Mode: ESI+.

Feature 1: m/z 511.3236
+++ [over 50%] | 267.1566 [C13H24NaO4+]
++ [15 to 50%] | 268.1590
+ [up to 15%] | 181.0487 [C9H9O4+]
Which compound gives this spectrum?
Ion formula C26H48NaO8+; adduct and structure open. Elutes at 175 s.

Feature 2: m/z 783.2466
+++ [over 50%] | 783.2481 [precursor]
++ [15 to 50%] | 181.0485 [C9H9O4+]
+ [up to 15%] | 780.4304; 674.0394; 623.0652; 507.5080; 468.2144; 463.2335; 441.2090; 441.1496 [C22H26NaO8+]; 435.2480 [C26H36NaO4+]; 429.1291; 426.0950; 419.3058; 389.2835; 365.0860; 327.1176 [C26H15+]; 308.1263 [C16H20O6+•]; 297.0177; 265.1001; 257.1135 [C14H18NaO3+]; 206.0855; 203.0648; 193.0803; 183.0557; 182.0543; 179.0477 [C11H8NaO+]; 165.0918 [C10H13O2+]
What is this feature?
Likely formula C37H44O17 ([M+Na]+, ion C37H44NaO17+). This ion alone may not settle the call. Elutes at 215 s.

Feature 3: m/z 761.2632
+++ [over 50%] | 181.0494 [C9H9O4+]
++ [15 to 50%] | 182.0541
+ [up to 15%] | 401.1600 [C22H25O7+]; 383.1461; 343.1024 [C15H19O9+]; 331.1055; 330.1077; 325.0952; 291.1065 [C12H19O8+]; 235.0991; 217.0834; 205.0857 [C12H13O3+]; 199.0601 [C9H11O5+]; 190.0614; 183.0533; 173.0604 [C11H9O2+]; 167.0713 [C9H11O3+]; 107.0483 [C7H7O+]
Best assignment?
Ion formula C37H45O17+; adduct and structure open. Elutes at 215 s.

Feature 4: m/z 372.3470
+++ [over 50%] | 283.2626 [C18H35O2+]
++ [15 to 50%] | 284.2675
+ [up to 15%] | 370.4370; 369.2612; 333.1216; 300.1604; 283.2089; 266.1093; 206.1968; 187.1118; 184.0787; 154.0733; 139.1122 [C9H15O+]; 121.0657 [C8H9O+]
Annotation?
Ion formula C22H46NO3+; adduct and structure open. Elutes at 376 s.

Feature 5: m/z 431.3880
+++ [over 50%] | 311.2932 [C20H39O2+]
++ [15 to 50%] | 429.2971; 312.2992
+ [up to 15%] | 413.3744; 412.3860; 371.2965; 358.2926; 325.3231; 313.2946; 275.2966; 267.0330; 255.1217; 248.0119; 241.1929; 217.1569; 215.1805 [C16H23+]; 183.1129; 177.9940; 169.1008 [C13H13+]; 157.0990; 121.1009 [C9H13+]; 117.0655; 109.1032; 107.0885; 105.0680; 100.1116; 97.1019 [C7H13+]; 79.0582
What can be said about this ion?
Ion formula C29H51O2+; adduct and structure open. Elutes at 411 s.

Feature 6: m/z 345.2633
+++ [over 50%] | 201.1484 [C11H21O3+]
++ [15 to 50%] | 127.1107; 109.1009 [C8H13+]
+ [up to 15%] | 327.2719; 258.1426; 251.1325; 240.2270; 228.9574; 202.1507; 201.2088; 201.1151; 163.1363; 145.1232 [C8H17O2+]; 143.0767; 109.1269; 104.0774; 103.0749 [C5H11O2+]; 95.0834
Best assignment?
Ion formula C19H37O5+; adduct and structure open. This ion alone may not settle the call. Elutes at 413 s.

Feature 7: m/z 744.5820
+++ [over 50%] | 177.1122 [C8H17O4+]; 133.0856 [C6H13O3+]; 89.0592 [C4H9O2+]
++ [15 to 50%] | 744.5812 [precursor]; 728.5581; 727.5542 [C38H79O12+]; 313.3123 [C20H41O2+]; 225.2579 [C16H33+]; 221.1385 [C10H21O5+]; 117.0899; 111.1153
+ [up to 15%] | 729.5582; 683.5163; 503.3081 [C22H47O12+]; 459.2860; 415.2578; 357.3298; 327.2034; 314.3175; 269.2818; 227.1310 [C15H17NO+•]; 222.1410; 178.1126; 169.1953 [C12H25+]; 162.1223; 97.1040; 90.0612; 87.0459
Best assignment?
Likely formula C38H78O12 ([M+NH4]+, ion C38H82NO12+). Elutes at 465 s.
Ranked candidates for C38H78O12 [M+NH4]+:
  CCCCCCCCCCCCCCCCOCCOCCOCCOCCOCCOCCOCCOCCOCCOCCOCCO, p=43%
  something else, p=57%

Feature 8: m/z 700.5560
+++ [over 50%] | 177.1112 [C8H17O4+]; 133.0857 [C6H13O3+]
++ [15 to 50%] | 700.5499 [precursor]; 683.5288 [C36H75O11+]; 459.2849; 401.2274; 357.3369 [C22H45O3+]; 313.3113 [C20H41O2+]; 269.2777; 239.1461; 221.1393 [C10H21O5+]; 117.0902 [C6H13O2+]; 89.0595 [C4H9O2+]
+ [up to 15%] | 684.5416; 353.2189 [C16H33O8+]; 337.2377 [C20H33O4+]; 309.1931 [C17H27NO4+•]; 283.1760 [C12H27O7+]; 265.1596 [C19H21O+]; 227.1306; 226.2574; 225.2601; 179.1289 [C8H19O4+]; 134.0888; 123.0414; 111.1166 [C8H15+]; 97.1002 [C7H13+]; 90.0637
Which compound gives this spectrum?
Likely formula C36H74O11 ([M+NH4]+, ion C36H78NO11+). Likely class: Organooxygen compounds. Elutes at 467 s.
Ranked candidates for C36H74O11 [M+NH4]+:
  CCCCCCCCCCCCCCCCOCCOCCOCCOCCOCCOCCOCCOCCOCCOCCO, p=44%
  something else, p=56%

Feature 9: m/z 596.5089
+++ [over 50%] | 133.0853; 89.0594
++ [15 to 50%] | 579.4821 [C32H67O8+]; 341.3423; 327.2020 [C14H31O8+]; 283.1768 [C12H27O7+]; 177.1113
+ [up to 15%] | 329.2092; 297.3078; 284.1756; 265.1600; 253.2880 [C18H37+]; 239.1475 [C10H23O6+]; 221.1364; 209.0836; 195.1209; 183.2156; 155.1790 [C11H23+]; 134.0891; 134.0643; 131.0708 [C6H11O3+]; 117.0914 [C6H13O2+]; 111.1175 [C8H15+]; 109.0644 [C7H9O+]; 99.1177 [C7H15+]; 97.1010 [C7H13+]; 89.0272; 85.1016 [C6H13+]
Annotation?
Likely formula C32H66O8 ([M+NH4]+, ion C32H70NO8+). Elutes at 505 s.
Ranked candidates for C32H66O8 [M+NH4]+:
  CCCCCCCCCCCCCCCCCCOCCOCCOCCOCCOCCOCCOCCO, p=52%
  something else, p=48%

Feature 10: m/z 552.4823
+++ [over 50%] | 550.6252; 133.0859; 89.0594
++ [15 to 50%] | 535.4542 [C30H63O7+]; 284.1815; 283.1734 [C12H27O7+]; 239.1461; 197.2257 [C14H29+]; 195.1245 [C11H17NO2+•]; 177.1133; 117.0919 [C6H13O2+]
+ [up to 15%] | 537.4619; 447.4171; 355.1776; 341.3436; 311.0762; 297.3245; 283.1291; 242.0888; 236.1391; 221.1333; 174.9959; 151.0950; 149.0954 [C10H13O+]; 113.1311; 111.1156; 97.1037; 86.1034
Which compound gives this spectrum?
Ion formula C30H66NO7+; adduct and structure open. Likely class: Organooxygen compounds. Elutes at 506 s.

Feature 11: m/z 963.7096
+++ [over 50%] | 493.3499
++ [15 to 50%] | 494.3524
+ [up to 15%] | 349.2339 [C19H34NaO4+]; 327.2527
What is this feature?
Ion formula C54H100NaO12+; adduct and structure open. Likely class: Glycerolipids. Elutes at 526 s.

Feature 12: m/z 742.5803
+++ [over 50%] | 262.2527 [C18H32N+]
++ [15 to 50%] | 562.5242; 544.5069 [C36H66NO2+]; 263.2550; 250.2532 [C17H32N+]
+ [up to 15%] | 740.5443; 725.5750; 724.5707 [C42H78NO8+]; 677.5040; 655.4487; 546.5236 [C36H68NO2+]; 545.5084 [C40H65+]; 533.5076 [C39H65+]; 532.5108 [C35H66NO2+]; 485.2878; 401.2316 [C24H33O5+]; 389.2461 [C27H33O2+]; 371.2444 [C20H35O6+]; 342.2967; 309.2777 [C20H37O2+]; 302.2992; 295.1128; 281.2654; 280.2650 [C18H34NO+]; 245.2256 [C18H29+]; 233.2289; 175.1326 [C9H19O3+]; 97.0628
Identity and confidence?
Likely formula C42H79NO9 ([M+H]+, ion C42H80NO9+). Likely class: Sphingolipids. Elutes at 538 s.

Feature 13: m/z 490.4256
+++ [over 50%] | 207.1020 [C12H15O3+]; 165.0905 [C10H13O2+]
+ [up to 15%] | 487.3610; 487.3134; 257.1041; 208.1063; 195.0994; 192.1000; 190.1328; 179.1072 [C11H15O2+]; 163.0729; 153.0936; 149.0962 [C10H13O+]; 147.0807 [C10H11O+]; 135.0810 [C9H11O+]; 97.1059
What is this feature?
[M+NH4]+ of C31H52O3: alpha-TOCHOPHERYL ACETATE, CC(=O)Oc1c(C)c(C)c2c(c1C)CCC(C)(CCCC(C)CCCC(C)CCCC(C)C)O2, or an isomer much like it. Likely class: Prenol lipids. Elutes at 585 s.
Ranked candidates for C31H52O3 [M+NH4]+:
  alpha-TOCHOPHERYL ACETATE, CC(=O)Oc1c(C)c(C)c2c(c1C)CCC(C)(CCCC(C)CCCC(C)CCCC(C)C)O2, p=27%
  CC(=O)Oc1c(C)c(C)c2c(c1C)CCC(C)(CCCCC(C)CCCC(C)CCC(C)C)O2, p=11%
  CCCCCCCCCCCCCCCCC1(C)CCc2c(C)c(OC(C)=O)c(C)c(C)c2O1, p=11%
  CCC(CCCC(C)CCCC(C)C)CCC1(C)CCc2c(C)c(OC(C)=O)c(C)c(C)c2O1, p=7%
  CCC(C)CCCC(C)CCCC(C)CCC1(C)CCc2c(C)c(OC(C)=O)c(C)c(C)c2O1, p=6%
  something else, p=38%

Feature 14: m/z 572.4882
+++ [over 50%] | 383.3159 [C23H43O4+]; 155.1447
++ [15 to 50%] | 384.3207
+ [up to 15%] | 569.2880; 527.3578; 425.2399; 405.2932; 385.3186; 367.9849; 318.8798; 307.1382; 288.2529 [C16H34NO3+]; 266.1910 [C19H24N+]; 265.0939; 256.1343; 253.9311; 239.1174; 229.1810 [C13H25O3+]; 195.9725; 191.1407; 179.1091; 156.1445; 155.0664; 137.1338; 112.0843; 95.0846 [C7H11+]; 81.0690 [C6H9+]
Identity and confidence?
triacylglycerol; TG 30:0; C33H62O6; [M+NH4]+. Elutes at 595 s.

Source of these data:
Sample origin: Homo sapiens
Instrument: maXis
Study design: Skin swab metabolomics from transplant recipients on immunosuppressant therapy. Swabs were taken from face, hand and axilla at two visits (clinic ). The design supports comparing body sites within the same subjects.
Sample metadata: side: Right; time: lab visit; clinical group: transplant recipients, chronic illness; extract: methanol 100%; treatment: immunosuppressant therapy after organ transplant; method: reverse phase C18, ESI positive, maXis Impact HD; material: hand skin swab
Title: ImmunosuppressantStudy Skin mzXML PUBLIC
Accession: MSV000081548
